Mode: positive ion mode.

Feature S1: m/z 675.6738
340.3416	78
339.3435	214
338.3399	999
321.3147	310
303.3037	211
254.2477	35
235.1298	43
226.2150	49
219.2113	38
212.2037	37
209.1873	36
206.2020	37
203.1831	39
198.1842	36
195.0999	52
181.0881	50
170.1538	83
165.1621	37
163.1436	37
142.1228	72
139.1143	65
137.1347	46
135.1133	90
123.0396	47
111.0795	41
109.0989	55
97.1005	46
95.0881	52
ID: Composition C44H87N2O2+; not identified further. Class: Fatty Acyls. Confidence 0.99. Observed at 9.8 min.
Peak formulas, by exact mass: 97.1005 = C7H13+; 111.0795 = C7H11O+; 135.1133 = C5H15N2O2+; 142.1228 = C8H16NO+; 170.1538 = C10H20NO+; 226.2150 = C14H28NO+; 303.3037 = C22H39+; 321.3147 = C22H41O+; 338.3399 = C22H44NO+

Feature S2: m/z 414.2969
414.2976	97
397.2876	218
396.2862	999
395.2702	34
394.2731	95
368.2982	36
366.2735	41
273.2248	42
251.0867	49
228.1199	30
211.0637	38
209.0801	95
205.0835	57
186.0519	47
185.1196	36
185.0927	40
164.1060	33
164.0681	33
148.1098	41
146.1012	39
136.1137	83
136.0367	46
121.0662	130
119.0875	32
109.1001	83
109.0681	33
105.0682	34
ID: Not annotated. Observed at 8.7 min.

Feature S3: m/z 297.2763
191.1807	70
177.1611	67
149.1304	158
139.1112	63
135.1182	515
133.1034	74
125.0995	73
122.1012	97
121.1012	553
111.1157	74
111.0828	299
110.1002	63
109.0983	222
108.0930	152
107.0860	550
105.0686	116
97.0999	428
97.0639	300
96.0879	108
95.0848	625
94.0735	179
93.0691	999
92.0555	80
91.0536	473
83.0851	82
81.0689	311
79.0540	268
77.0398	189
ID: Composition C19H37O2+; not identified further. Class: Fatty Acyls. Confidence 1.00. Observed at 8.6 min.
Peak formulas, by exact mass: 79.0540 = C6H7+; 81.0689 = C6H9+; 83.0851 = C6H11+; 91.0536 = C7H7+; 93.0691 = C7H9+; 95.0848 = C7H11+; 97.0639 = C6H9O+; 105.0686 = C8H9+ (C11H28O2 lost); 107.0860 = C8H11+ (C11H26O2 lost); 111.1157 = C8H15+ (C11H22O2 lost); 121.1012 = C9H13+ (C10H24O2 lost); 139.1112 = C9H15O+ (C10H22O lost)

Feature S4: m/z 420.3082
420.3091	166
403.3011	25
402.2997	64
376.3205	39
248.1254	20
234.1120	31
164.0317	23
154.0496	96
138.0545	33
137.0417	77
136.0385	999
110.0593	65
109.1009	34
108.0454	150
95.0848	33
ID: Composition C25H42NO4+; not identified further. Class: Benzene and substituted derivatives. Confidence 1.00. Observed at 9.3 min.
Peak formulas, by exact mass: 110.0593 = C6H8NO+; 136.0385 = C7H6NO2+; 154.0496 = C7H8NO3+; 402.2997 = C25H40NO3+ (H2O lost); 420.3091 = C25H42NO4+ precursor

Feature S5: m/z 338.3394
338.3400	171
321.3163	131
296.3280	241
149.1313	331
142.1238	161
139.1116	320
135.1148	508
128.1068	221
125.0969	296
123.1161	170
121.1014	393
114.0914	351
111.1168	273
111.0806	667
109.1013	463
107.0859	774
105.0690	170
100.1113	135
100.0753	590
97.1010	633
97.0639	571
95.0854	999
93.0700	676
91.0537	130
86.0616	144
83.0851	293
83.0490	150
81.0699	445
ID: Composition C22H44NO+; not identified further. Confidence 1.00. Observed at 9.8 min.
Peak formulas, by exact mass: 81.0699 = C6H9+; 83.0490 = C5H7O+; 83.0851 = C6H11+; 91.0537 = C7H7+; 93.0700 = C7H9+; 95.0854 = C7H11+; 97.0639 = C6H9O+; 97.1010 = C7H13+; 100.0753 = C5H10NO+; 100.1113 = C6H14N+; 105.0690 = C8H9+; 107.0859 = C8H11+; 109.1013 = C8H13+; 111.0806 = C7H11O+; 111.1168 = C8H15+; 114.0914 = C6H12NO+; 121.1014 = C9H13+; 123.1161 = C9H15+; 128.1068 = C7H14NO+; 139.1116 = C9H15O+ (C13H29N lost); 149.1313 = C11H17+ (C11H27NO lost); 338.3400 = C22H44NO+ precursor

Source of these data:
The study covers: Homo sapiens, Bacteria
Mass spectrometer: Orbitrap Fusion
Preparation in this study: Fecal samples; TMT MS3 quantitative proteomics on Orbitrap Fusion; metabolomics by LC-MS/MS on Bruker Maxis qTOF.
Study: UC Severity Multiomics MSV000082094
Keywords: Ulcerative Colitis, Metaproteomics, Quantitative Proteomics
